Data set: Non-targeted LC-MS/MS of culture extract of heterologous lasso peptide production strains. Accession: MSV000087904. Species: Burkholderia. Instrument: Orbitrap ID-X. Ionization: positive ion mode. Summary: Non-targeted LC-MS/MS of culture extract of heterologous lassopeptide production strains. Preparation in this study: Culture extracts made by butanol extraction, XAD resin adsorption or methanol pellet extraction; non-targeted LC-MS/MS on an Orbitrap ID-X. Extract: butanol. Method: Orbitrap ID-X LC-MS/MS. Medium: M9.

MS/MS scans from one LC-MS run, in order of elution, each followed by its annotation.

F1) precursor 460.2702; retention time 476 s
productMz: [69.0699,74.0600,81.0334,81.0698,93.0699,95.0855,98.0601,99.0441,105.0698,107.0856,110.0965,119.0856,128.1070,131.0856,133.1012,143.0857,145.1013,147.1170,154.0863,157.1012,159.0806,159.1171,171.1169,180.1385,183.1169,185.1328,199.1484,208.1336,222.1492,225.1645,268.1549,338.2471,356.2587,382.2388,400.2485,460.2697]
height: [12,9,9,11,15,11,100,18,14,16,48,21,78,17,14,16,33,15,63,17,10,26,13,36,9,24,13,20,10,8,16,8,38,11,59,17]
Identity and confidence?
Fragment formulas: 400.2485 C24H34NO4+, 356.2587 C23H34NO2+, 154.0863 C8H12NO2+, 128.1070 C7H14NO+, 110.0965 C7H12N+, 98.0601 C5H8NO+. Ion formula C26H38NO6+; adduct and structure open.
Structure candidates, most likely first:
  0.18 CC(=O)OC(C)C=CC(=O)NC1CC(C)C(CC=C(C)C=CC2OCCC3(CO3)C2O)OC1C as [M+H-H2O]+
  0.13 Spliceostatin E, CC(=O)OC(C)C=CC(=O)NC1CC(C)C(CC=C(C)C=CC2CC(C)=CC(=O)O2)OC1C as [M+H]+
  0.69 none of these

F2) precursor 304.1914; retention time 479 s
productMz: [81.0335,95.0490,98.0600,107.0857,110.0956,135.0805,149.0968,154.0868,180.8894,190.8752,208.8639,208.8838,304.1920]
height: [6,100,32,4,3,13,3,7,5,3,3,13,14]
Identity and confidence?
Main product ions: 135.0805 C9H11O+, 98.0600 C5H8NO+, 95.0490 C6H7O+. Ion formula C18H26NO3+; adduct and structure open.

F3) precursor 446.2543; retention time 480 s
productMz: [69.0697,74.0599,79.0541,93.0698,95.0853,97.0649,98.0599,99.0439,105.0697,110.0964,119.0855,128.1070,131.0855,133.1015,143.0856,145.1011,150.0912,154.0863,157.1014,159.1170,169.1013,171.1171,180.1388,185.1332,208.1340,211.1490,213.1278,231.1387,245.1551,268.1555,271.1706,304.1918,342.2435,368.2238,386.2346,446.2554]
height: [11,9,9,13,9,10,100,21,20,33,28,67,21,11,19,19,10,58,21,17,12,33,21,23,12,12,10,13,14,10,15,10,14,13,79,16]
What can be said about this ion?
Assigned ions: 171.1171 C13H15+, 154.0863 C8H12NO2+, 128.1070 C7H14NO+, 98.0599 C5H8NO+. Ion formula C25H36NO6+; adduct and structure open.

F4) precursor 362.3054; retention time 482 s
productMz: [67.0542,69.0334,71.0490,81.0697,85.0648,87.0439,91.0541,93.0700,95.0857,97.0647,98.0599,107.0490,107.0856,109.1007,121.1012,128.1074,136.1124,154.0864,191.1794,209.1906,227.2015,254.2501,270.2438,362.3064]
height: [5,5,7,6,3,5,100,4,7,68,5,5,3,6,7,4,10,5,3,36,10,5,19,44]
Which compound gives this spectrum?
Peaks explained: 97.0647 C6H9O+, 91.0541 C7H7+. Ion formula C23H40NO2+; adduct and structure open. Likely class: Benzene and substituted derivatives.

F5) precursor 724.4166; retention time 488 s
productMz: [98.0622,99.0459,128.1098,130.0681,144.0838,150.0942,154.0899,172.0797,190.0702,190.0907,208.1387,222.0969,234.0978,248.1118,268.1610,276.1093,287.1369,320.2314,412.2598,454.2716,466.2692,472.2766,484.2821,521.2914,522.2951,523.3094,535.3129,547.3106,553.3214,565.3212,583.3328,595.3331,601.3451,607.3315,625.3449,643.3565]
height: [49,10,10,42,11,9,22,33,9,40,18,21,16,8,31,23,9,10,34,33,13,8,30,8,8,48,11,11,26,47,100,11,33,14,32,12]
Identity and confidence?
Unknown.

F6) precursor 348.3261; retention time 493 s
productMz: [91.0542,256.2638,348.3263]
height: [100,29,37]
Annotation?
Ion C23H42NO+, likely [M]+ of C23H42NO; structure open. Likely class: Benzene and substituted derivatives.
Structure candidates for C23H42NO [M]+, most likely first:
  0.16 CCCCCCCCCCCCC(O)C[N+](C)(C)Cc1ccccc1 (in silico)
  0.84 none of these

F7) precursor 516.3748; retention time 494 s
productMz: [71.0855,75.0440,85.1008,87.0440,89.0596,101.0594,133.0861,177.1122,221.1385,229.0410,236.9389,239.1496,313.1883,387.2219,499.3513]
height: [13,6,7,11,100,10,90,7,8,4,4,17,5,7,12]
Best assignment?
Main product ions: 239.1496 C10H23O6+, 133.0861 C6H13O3+, 89.0596 C4H9O2+, 71.0855 C5H11+. Ion C24H54NO10+, likely [M+NH4]+ of C24H50O10; structure open. Likely class: Organooxygen compounds.
Structure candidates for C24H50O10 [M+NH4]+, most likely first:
  0.47 CCCCCCOCCOCCOCCOCCOCCOCCOCCOCCOCCO
  0.03 CCC(C)CCOCCOCCOCCOCCOCCOCCOCCOCCOCCO (in silico)
  0.50 none of these

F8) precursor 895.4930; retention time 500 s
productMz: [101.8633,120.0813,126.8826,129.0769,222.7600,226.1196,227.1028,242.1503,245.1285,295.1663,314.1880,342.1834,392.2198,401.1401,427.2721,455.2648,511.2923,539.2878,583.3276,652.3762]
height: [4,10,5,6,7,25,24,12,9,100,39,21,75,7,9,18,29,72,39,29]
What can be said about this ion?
Unknown.
